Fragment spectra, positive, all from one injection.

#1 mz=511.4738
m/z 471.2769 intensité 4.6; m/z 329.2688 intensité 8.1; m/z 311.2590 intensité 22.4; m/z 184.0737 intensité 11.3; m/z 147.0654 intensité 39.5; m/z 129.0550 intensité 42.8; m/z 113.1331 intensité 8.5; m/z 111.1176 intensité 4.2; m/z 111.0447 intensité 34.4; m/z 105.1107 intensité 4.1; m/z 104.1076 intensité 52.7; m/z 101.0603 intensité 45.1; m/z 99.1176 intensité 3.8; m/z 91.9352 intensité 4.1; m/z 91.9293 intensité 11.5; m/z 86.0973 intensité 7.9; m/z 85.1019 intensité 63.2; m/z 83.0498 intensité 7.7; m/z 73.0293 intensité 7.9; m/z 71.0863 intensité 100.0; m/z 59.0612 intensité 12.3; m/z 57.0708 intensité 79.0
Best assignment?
Ion formula C32H63O4+; adduct and structure open. Class: Fatty Acyls. RT = 5.9 min.
Peaks: 57.0708 C4H9+ | 71.0863 C5H11+ | 73.0293 C3H5O2+ | 83.0498 C5H7O+ | 85.1019 C6H13+ | 101.0603 C5H9O2+ | 111.0447 C6H7O2+ | 111.1176 C8H15+ | 113.1331 C8H17+ | 129.0550 C6H9O3+ | 147.0654 C6H11O4+ | 311.2590 C19H35O3+ | 329.2688 C19H37O4+ (C13H26 lost)

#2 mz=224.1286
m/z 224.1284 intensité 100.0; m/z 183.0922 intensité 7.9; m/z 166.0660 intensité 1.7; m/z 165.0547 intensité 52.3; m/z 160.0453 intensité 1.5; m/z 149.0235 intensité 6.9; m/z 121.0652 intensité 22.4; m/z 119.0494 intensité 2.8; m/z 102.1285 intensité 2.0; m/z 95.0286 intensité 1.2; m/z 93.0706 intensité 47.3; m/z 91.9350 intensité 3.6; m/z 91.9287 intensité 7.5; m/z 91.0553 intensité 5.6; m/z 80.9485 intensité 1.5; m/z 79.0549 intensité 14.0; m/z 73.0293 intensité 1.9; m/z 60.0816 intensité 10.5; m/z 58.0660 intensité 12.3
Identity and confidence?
Ion formula C12H18NO3+; adduct and structure open. RT = 5.9 min.
Possible structures for C12H18NO3 [M]+ (probability): tyrosine betaine, C[N+](C)(C)C(Cc1ccc(O)cc1)C(=O)O (0.10) | C[N+](C)(C)CC(OC(=O)O)c1ccccc1 (in silico) (0.05) | something else (0.85)
Peaks: 58.0660 C3H8N+ (C9H10O3 lost) | 60.0816 C3H10N+ (C9H8O3 lost) | 79.0549 C6H7+ (C6H11NO3 lost) | 91.0553 C7H7+ (C5H11NO3 lost) | 93.0706 C7H9+ (C5H9NO3 lost) | 119.0494 C8H7O+ (C4H11NO2 lost) | 121.0652 C8H9O+ (C4H9NO2 lost) | 165.0547 C9H9O3+ (C3H9N lost) | 224.1284 C12H18NO3+ (precursor)

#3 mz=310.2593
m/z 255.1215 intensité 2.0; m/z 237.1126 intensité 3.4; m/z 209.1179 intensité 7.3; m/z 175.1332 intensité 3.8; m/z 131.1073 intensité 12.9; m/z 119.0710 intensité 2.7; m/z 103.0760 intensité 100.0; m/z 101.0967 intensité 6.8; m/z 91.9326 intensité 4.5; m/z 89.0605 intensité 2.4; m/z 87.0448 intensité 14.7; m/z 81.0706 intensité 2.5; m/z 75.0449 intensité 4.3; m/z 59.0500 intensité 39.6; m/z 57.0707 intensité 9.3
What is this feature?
Likely formula C15H32O5 ([M+NH4]+, ion C15H36NO5+). Class: Organooxygen compounds. RT = 6.0 min.
Possible structures for C15H32O5 [M+NH4]+ (probability): CCCCOCCOCCOCOCCOCCCC (in silico) (0.19) | something else (0.81)
Peaks: 57.0707 C4H9+ | 59.0500 C3H7O+ | 75.0449 C3H7O2+ | 87.0448 C4H7O2+ | 101.0967 C6H13O+ | 103.0760 C5H11O2+ | 131.1073 C7H15O2+ (C8H21NO3 lost)

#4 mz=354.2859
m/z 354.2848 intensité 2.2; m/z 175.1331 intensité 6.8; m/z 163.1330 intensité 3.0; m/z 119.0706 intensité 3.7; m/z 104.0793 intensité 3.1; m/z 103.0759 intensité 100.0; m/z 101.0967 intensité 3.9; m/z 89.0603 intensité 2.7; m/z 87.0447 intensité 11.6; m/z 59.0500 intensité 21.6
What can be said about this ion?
Likely formula C17H36O6 ([M+NH4]+, ion C17H40NO6+). Class: Organooxygen compounds. RT = 5.9 min.
Possible structures for C17H36O6 [M+NH4]+ (probability): CCCCOCCOCCOCOCCOCCOCCCC (0.42) | something else (0.58)
Peaks: 59.0500 C3H7O+ | 87.0447 C4H7O2+ | 103.0759 C5H11O2+ | 175.1331 C9H19O3+ (C8H21NO3 lost) | 354.2848 C17H40NO6+ (precursor)

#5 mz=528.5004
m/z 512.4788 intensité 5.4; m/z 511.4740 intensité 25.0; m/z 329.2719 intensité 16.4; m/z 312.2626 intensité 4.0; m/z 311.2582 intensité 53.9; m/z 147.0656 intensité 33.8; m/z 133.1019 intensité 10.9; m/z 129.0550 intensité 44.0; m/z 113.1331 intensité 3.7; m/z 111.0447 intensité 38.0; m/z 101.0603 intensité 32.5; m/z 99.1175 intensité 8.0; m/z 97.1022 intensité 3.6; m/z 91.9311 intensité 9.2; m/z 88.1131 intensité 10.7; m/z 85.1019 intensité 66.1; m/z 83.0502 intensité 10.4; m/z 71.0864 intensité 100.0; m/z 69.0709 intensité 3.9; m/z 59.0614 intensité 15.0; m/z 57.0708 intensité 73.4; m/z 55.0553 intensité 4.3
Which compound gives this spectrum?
Ion formula C32H66NO4+; adduct and structure open. Class: Fatty Acyls. RT = 5.8 min.
Peaks: 55.0553 C4H7+ | 57.0708 C4H9+ | 71.0864 C5H11+ | 83.0502 C5H7O+ | 85.1019 C6H13+ | 99.1175 C7H15+ | 101.0603 C5H9O2+ | 111.0447 C6H7O2+ | 129.0550 C6H9O3+ | 133.1019 C10H13+ | 147.0656 C6H11O4+ | 329.2719 C19H37O4+ (C13H29N lost) | 511.4740 C32H63O4+ (NH3 lost)

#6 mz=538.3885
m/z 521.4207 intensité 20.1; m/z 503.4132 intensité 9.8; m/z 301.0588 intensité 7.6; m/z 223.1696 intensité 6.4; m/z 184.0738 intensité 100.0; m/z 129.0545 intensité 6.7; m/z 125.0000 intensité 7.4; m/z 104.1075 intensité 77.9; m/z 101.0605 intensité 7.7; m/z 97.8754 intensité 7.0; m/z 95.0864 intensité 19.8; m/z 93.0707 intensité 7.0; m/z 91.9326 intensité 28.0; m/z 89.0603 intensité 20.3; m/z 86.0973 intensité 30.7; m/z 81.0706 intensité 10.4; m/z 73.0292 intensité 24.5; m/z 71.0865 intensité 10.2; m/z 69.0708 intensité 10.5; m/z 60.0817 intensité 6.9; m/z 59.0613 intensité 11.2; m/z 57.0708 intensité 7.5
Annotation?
Fragments are those of a lysophosphatidylcholine. Mass fits LPC 19:0, C27H56NO7P, as [M+H]+. The spectrum gives chain length, not branching or attachment site. RT = 5.8 min.
Peaks: 57.0708 C4H9+ | 60.0817 C3H10N+ | 69.0708 C5H9+ | 71.0865 C5H11+ | 73.0292 C3H5O2+ | 81.0706 C6H9+ | 86.0973 C5H12N+ | 93.0707 C7H9+ | 95.0864 C7H11+ | 101.0605 C5H9O2+ | 104.1075 C5H14NO+ | 125.0000 C2H6O4P+ | 129.0545 C6H9O3+ | 223.1696 C14H23O2+

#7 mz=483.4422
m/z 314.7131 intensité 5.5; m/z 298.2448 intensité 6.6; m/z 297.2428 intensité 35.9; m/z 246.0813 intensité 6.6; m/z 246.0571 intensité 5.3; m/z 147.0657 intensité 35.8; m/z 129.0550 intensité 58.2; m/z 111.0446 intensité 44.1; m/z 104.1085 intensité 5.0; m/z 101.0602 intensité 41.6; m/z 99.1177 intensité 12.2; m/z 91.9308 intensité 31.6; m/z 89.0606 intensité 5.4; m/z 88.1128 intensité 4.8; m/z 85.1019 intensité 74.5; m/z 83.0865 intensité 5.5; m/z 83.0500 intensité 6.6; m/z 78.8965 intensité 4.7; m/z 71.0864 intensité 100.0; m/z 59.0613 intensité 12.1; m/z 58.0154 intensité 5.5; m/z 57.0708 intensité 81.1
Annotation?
Likely formula C30H58O4 ([M+H]+, ion C30H59O4+). Class: Fatty Acyls. RT = 5.9 min.
Possible structures for C30H58O4 [M+H]+ (probability): bis(10-methylundecyl) hexanedioate, CC(C)CCCCCCCCCOC(=O)CCCCC(=O)OCCCCCCCCCC(C)C (0.24) | didodecyl hexanedioate, CCCCCCCCCCCCOC(=O)CCCCC(=O)OCCCCCCCCCCCC (0.09) | bis(2-ethyldecyl) hexanedioate, CCCCCCCCC(CC)COC(=O)CCCCC(=O)OCC(CC)CCCCCCCC (0.05) | bis(2-butyloctyl) hexanedioate, CCCCCCC(CCCC)COC(=O)CCCCC(=O)OCC(CCCC)CCCCCC (0.04) | something else (0.58)
Peaks: 57.0708 C4H9+ | 71.0864 C5H11+ | 83.0500 C5H7O+ | 83.0865 C6H11+ | 85.1019 C6H13+ | 99.1177 C7H15+ | 101.0602 C5H9O2+ | 111.0446 C6H7O2+ | 129.0550 C6H9O3+ | 147.0657 C6H11O4+ | 297.2428 C18H33O3+ (C12H26O lost)

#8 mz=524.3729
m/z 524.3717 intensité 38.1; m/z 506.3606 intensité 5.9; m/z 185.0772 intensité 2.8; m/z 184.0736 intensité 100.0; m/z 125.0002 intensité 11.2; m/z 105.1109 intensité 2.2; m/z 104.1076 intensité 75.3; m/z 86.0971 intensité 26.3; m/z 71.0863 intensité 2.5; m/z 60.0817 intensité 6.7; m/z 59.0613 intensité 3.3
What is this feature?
lysophosphatidylcholine; LPC 18:0; C26H54NO7P; [M+H]+. Branching and the place of the chain on the backbone are not determined. RT = 5.9 min.
Peaks: 60.0817 C3H10N+ | 86.0971 C5H12N+ | 104.1076 C5H14NO+ | 125.0002 C2H6O4P+ | 506.3606 C26H53NO6P+ (H2O lost) | 524.3717 C26H55NO7P+ (precursor)

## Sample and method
Sample origin: Homo sapiens
Acquired on: Q-Exactive
Preparation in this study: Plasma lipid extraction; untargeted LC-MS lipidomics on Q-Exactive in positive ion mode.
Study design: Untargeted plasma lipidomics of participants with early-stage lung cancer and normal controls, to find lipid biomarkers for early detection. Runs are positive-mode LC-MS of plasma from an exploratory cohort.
Clinical group: early-stage lung cancer
Material: plasma
Method: positive mode LC-MS, Q-Exactive
Data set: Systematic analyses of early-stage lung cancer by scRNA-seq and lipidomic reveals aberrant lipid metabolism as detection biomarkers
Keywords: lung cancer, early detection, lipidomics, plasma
